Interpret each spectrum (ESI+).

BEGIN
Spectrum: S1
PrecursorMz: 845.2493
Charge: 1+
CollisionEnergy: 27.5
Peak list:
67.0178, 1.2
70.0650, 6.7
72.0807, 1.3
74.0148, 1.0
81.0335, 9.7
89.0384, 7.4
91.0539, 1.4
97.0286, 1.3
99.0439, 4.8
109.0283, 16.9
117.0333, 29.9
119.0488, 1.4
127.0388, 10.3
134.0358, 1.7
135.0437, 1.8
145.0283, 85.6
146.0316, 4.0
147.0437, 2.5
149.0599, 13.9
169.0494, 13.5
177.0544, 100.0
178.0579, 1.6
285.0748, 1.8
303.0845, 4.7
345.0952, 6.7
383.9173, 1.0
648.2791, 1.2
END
The ion is C40H45O20+. Class: Carboxylic acids and derivatives. Estimated probability 0.92.
Peak formulas, by exact mass: m/z 81.0335 C5H5O+ | m/z 89.0384 C7H5+ | m/z 99.0439 C5H7O2+ | m/z 109.0283 C6H5O2+ | m/z 117.0333 C8H5O+ | m/z 127.0388 C6H7O3+ | m/z 145.0283 C9H5O2+ | m/z 149.0599 C9H9O2+ | m/z 169.0494 C8H9O4+ | m/z 177.0544 C10H9O3+ | m/z 345.0952 C18H17O7+

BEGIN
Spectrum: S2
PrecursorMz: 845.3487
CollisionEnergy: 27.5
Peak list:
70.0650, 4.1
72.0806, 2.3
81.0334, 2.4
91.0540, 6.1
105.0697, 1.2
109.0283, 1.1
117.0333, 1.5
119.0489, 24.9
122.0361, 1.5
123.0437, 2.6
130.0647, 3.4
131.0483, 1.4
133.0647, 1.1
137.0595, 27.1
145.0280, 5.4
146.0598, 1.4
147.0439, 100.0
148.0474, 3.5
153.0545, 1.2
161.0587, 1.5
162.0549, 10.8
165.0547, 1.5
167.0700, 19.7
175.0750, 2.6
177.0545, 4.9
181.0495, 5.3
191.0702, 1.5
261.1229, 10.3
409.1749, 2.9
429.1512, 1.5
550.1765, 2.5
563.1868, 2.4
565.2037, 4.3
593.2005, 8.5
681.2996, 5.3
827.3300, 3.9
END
Not annotated.

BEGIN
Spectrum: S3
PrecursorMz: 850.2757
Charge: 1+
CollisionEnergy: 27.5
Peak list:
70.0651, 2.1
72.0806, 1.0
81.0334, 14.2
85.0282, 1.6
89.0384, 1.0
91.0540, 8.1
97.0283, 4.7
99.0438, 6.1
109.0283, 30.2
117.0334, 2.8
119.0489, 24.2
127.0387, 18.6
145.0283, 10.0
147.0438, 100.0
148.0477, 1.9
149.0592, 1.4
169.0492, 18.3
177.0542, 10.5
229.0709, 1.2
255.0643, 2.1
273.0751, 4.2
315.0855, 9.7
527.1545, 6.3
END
Likely formula C39H44O20 ([M+NH4]+, ion C39H48NO20+). Class: Carboxylic acids and derivatives. Estimated probability 0.99.
Peak formulas, by exact mass: m/z 81.0334 C5H5O+ | m/z 91.0540 C7H7+ | m/z 97.0283 C5H5O2+ | m/z 99.0438 C5H7O2+ | m/z 109.0283 C6H5O2+ | m/z 119.0489 C8H7O+ | m/z 127.0387 C6H7O3+ | m/z 145.0283 C9H5O2+ | m/z 147.0438 C9H7O2+ | m/z 169.0492 C8H9O4+ | m/z 177.0542 C10H9O3+ | m/z 273.0751 C15H13O5+ | m/z 315.0855 C17H15O6+ | m/z 527.1545 C27H27O11+
Candidates for C39H44O20 [M+NH4]+, with the chance of each: COc1cc(C=CC(=O)OCC2OC(COC(C)=O)(OC3OC(COC(C)=O)C(OC(C)=O)C(O)C3OC(C)=O)C(OC(=O)C=Cc3ccc(O)cc3)C2O)ccc1O (in silico) 0.07 | COc1cc(C=CC(=O)OC2C(O)C(COC(=O)C=Cc3ccc(O)cc3)OC2(COC(C)=O)OC2OC(COC(C)=O)C(OC(C)=O)C(O)C2OC(C)=O)ccc1O (in silico) 0.05 | none of these 0.88

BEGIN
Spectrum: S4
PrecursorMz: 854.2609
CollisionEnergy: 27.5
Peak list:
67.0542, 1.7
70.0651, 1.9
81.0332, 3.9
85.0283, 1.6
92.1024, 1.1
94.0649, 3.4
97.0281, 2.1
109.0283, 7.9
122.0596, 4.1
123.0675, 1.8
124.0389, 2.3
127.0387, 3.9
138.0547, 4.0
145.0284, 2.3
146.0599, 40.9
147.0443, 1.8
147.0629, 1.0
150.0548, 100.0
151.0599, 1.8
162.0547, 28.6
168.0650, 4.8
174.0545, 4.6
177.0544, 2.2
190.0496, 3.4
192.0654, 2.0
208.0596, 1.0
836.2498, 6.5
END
Unknown.

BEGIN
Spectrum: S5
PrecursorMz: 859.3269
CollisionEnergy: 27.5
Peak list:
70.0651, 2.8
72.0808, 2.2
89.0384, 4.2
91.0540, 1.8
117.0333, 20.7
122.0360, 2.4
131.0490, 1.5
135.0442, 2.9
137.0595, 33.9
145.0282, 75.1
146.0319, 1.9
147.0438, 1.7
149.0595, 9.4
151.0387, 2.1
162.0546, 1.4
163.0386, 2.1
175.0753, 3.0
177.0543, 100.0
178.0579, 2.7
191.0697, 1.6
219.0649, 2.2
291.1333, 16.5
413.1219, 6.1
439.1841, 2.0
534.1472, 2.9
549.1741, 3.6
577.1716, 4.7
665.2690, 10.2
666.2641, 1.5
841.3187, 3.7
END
Not annotated.

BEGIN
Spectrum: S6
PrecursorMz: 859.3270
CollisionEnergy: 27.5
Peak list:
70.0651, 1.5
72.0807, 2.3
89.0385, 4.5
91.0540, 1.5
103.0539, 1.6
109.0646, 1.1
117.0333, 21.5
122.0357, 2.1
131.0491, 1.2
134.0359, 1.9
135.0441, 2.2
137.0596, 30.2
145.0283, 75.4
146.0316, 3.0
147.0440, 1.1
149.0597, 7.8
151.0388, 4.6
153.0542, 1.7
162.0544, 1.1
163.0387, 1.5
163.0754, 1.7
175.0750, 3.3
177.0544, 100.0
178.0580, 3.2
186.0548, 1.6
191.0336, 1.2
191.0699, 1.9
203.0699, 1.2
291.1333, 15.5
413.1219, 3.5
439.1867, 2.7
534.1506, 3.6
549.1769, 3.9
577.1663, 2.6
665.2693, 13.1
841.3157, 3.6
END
Unassigned.

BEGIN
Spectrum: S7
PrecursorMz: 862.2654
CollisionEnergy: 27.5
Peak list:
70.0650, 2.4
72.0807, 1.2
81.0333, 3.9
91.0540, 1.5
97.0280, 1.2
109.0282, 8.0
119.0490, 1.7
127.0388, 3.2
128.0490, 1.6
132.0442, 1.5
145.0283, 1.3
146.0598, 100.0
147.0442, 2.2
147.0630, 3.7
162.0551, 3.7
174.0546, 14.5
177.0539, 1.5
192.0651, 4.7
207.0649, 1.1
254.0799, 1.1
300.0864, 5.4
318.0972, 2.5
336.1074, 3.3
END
Unassigned.

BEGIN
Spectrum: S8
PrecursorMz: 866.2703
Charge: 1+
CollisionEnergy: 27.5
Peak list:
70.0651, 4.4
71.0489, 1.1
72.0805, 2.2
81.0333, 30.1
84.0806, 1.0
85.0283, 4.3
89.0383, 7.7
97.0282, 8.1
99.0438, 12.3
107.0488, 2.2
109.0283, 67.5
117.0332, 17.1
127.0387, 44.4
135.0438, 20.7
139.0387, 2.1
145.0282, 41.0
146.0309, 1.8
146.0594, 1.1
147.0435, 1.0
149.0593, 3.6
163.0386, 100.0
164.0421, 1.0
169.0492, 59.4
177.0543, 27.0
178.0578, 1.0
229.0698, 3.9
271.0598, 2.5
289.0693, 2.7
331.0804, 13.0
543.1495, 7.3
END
Likely formula C39H44O21 ([M+NH4]+, ion C39H48NO21+). Class: Carboxylic acids and derivatives. Estimated probability 0.98.
Peak formulas, by exact mass: m/z 81.0333 C5H5O+ | m/z 85.0283 C4H5O2+ | m/z 89.0383 C7H5+ | m/z 97.0282 C5H5O2+ | m/z 99.0438 C5H7O2+ | m/z 109.0283 C6H5O2+ | m/z 117.0332 C8H5O+ | m/z 127.0387 C6H7O3+ | m/z 135.0438 C8H7O2+ | m/z 145.0282 C9H5O2+ | m/z 163.0386 C9H7O3+ | m/z 169.0492 C8H9O4+ | m/z 177.0543 C10H9O3+ | m/z 331.0804 C17H15O7+ | m/z 543.1495 C27H27O12+
Candidates for C39H44O21 [M+NH4]+, with the chance of each: COc1cc(C=CC(=O)OC2C(O)C(COC(=O)C=Cc3ccc(O)c(O)c3)OC2(COC(C)=O)OC2OC(COC(C)=O)C(OC(C)=O)C(O)C2OC(C)=O)ccc1O (in silico) 0.09 | COc1cc(C=CC(=O)OCC2OC(COC(C)=O)(OC3OC(COC(C)=O)C(OC(C)=O)C(O)C3OC(C)=O)C(OC(=O)C=Cc3ccc(O)c(O)c3)C2O)ccc1O (in silico) 0.04 | none of these 0.87

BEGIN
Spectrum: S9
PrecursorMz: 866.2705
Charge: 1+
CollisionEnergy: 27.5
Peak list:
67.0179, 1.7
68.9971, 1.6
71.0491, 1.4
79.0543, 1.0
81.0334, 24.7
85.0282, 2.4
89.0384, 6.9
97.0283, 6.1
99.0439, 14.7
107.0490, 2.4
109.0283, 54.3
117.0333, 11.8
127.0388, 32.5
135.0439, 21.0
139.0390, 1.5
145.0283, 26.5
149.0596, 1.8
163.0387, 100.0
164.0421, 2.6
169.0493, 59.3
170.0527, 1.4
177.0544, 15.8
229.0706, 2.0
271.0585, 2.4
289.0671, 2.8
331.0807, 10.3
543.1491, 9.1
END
Likely formula C39H44O21 ([M+NH4]+, ion C39H48NO21+). Class: Carboxylic acids and derivatives. Estimated probability 0.98.
Peak formulas, by exact mass: m/z 81.0334 C5H5O+ | m/z 89.0384 C7H5+ | m/z 97.0283 C5H5O2+ | m/z 99.0439 C5H7O2+ | m/z 109.0283 C6H5O2+ | m/z 117.0333 C8H5O+ | m/z 127.0388 C6H7O3+ | m/z 135.0439 C8H7O2+ | m/z 145.0283 C9H5O2+ | m/z 163.0387 C9H7O3+ | m/z 169.0493 C8H9O4+ | m/z 177.0544 C10H9O3+ | m/z 331.0807 C17H15O7+ | m/z 543.1491 C27H27O12+
Candidates for C39H44O21 [M+NH4]+, with the chance of each: COc1cc(C=CC(=O)OC2C(O)C(COC(=O)C=Cc3ccc(O)c(O)c3)OC2(COC(C)=O)OC2OC(COC(C)=O)C(OC(C)=O)C(O)C2OC(C)=O)ccc1O (in silico) 0.09 | COc1cc(C=CC(=O)OCC2OC(COC(C)=O)(OC3OC(COC(C)=O)C(OC(C)=O)C(O)C3OC(C)=O)C(OC(=O)C=Cc3ccc(O)c(O)c3)C2O)ccc1O (in silico) 0.04 | none of these 0.87

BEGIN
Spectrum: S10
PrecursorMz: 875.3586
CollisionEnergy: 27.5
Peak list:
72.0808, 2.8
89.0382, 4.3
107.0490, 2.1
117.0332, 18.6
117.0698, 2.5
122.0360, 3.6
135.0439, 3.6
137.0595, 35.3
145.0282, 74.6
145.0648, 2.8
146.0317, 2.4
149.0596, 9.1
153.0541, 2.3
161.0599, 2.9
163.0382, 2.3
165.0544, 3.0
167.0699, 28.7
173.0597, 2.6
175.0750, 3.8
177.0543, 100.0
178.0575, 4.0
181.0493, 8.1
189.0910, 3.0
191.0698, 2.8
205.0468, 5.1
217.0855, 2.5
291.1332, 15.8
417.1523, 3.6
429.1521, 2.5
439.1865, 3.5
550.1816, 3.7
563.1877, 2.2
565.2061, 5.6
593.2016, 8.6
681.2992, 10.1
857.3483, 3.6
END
Not annotated.

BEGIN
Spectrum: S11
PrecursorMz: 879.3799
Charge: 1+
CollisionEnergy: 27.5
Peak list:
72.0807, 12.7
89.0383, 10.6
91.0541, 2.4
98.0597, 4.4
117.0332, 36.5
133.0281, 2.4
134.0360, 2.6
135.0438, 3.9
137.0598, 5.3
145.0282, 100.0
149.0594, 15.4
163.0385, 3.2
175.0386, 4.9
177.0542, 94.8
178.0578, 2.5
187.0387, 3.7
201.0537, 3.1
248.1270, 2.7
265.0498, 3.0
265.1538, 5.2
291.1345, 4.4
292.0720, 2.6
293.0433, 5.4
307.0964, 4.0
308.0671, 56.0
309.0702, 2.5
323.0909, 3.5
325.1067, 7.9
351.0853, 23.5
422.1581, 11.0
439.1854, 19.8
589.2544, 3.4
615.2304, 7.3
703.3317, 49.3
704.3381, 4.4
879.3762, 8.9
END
Likely formula C48H54N4O12 ([M+H]+, ion C48H55N4O12+). Estimated probability 0.96.
Peak formulas, by exact mass: m/z 72.0807 C4H10N+ | m/z 89.0383 C7H5+ | m/z 98.0597 C5H8NO+ | m/z 117.0332 C8H5O+ | m/z 137.0598 C8H9O2+ | m/z 145.0282 C9H5O2+ | m/z 149.0594 C9H9O2+ | m/z 175.0386 C10H7O3+ | m/z 177.0542 C10H9O3+ | m/z 265.1538 C14H21N2O3+ | m/z 291.1345 C15H19N2O4+ | m/z 293.0433 C17H9O5+ | m/z 351.0853 C20H15O6+ | m/z 439.1854 C24H27N2O6+ | m/z 703.3317 C38H47N4O9+ (C10H8O3 lost) | m/z 879.3762 precursor
Candidates for C48H54N4O12 [M+H]+, with the chance of each: COc1cc(C=CC(=O)NCCCCNC(=O)C=Cc2cc(OC)c3c(c2)C(C(=O)NCCCCNC(=O)C=Cc2ccc(O)c(OC)c2)C(c2ccc(O)c(OC)c2)O3)ccc1O (in silico) 0.14 | none of these 0.86

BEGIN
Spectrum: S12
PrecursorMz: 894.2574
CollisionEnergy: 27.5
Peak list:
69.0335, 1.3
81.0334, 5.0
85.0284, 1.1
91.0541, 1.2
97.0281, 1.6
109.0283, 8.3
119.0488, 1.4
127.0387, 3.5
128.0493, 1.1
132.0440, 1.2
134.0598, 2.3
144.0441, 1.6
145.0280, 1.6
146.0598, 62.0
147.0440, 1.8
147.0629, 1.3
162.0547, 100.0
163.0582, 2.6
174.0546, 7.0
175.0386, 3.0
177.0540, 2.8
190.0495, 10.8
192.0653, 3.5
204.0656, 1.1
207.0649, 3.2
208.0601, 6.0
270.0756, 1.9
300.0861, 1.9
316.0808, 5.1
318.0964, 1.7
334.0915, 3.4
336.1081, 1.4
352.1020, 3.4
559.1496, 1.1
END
No annotation.

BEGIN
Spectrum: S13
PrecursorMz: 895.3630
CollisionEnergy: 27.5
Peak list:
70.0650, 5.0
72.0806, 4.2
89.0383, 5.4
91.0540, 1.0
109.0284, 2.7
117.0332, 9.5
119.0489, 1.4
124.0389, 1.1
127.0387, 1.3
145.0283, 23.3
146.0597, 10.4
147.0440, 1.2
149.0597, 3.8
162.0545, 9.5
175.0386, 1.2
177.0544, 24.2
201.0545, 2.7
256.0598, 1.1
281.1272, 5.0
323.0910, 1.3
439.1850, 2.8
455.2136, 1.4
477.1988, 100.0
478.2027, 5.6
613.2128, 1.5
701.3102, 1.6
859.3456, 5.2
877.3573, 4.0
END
Not annotated.

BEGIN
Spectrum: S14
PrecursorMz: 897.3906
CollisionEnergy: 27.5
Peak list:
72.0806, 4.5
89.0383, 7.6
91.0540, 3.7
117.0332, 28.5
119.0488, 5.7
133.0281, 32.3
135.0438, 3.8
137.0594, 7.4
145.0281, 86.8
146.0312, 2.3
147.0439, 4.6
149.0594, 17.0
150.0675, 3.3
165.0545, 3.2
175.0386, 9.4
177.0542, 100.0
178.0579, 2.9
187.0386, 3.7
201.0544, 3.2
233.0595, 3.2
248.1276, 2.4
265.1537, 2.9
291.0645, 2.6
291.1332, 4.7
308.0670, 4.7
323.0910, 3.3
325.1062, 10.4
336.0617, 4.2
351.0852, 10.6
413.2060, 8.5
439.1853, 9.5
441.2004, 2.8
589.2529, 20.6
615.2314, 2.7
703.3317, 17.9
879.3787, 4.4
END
Unassigned.

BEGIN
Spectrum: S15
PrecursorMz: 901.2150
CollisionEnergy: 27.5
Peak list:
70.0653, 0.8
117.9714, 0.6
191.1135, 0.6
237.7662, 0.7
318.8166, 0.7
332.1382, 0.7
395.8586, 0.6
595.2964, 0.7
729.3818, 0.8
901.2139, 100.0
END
Unknown.

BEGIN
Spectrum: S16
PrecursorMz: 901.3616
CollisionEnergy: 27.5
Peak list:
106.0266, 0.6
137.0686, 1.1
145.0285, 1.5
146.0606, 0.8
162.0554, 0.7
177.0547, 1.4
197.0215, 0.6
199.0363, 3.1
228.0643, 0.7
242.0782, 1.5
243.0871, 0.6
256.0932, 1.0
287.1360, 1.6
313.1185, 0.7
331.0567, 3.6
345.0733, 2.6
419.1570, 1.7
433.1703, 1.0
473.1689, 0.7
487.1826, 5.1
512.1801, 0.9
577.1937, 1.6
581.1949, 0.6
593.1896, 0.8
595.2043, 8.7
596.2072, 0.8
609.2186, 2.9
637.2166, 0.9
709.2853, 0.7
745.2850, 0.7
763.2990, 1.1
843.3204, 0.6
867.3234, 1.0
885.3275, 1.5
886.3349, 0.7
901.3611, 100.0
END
No annotation.

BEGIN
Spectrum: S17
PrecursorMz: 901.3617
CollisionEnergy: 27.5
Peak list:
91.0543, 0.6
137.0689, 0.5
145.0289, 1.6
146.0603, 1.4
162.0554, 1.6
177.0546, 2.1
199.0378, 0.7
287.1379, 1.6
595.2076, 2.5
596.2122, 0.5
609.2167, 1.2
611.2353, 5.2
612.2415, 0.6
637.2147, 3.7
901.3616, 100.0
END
Not annotated.

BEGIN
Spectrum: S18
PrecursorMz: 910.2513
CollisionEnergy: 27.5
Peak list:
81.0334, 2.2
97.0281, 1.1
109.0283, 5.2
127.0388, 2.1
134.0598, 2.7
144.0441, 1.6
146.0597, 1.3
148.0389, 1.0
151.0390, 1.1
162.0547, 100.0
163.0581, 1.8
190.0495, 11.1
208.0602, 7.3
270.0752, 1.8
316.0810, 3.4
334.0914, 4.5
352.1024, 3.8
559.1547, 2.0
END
No confident match or formula.

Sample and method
Source given for the study: Zea mays
MS platform: Q Exactive
Study: Reference metabolome of Zea mays, several tissues, redundant spectra removed
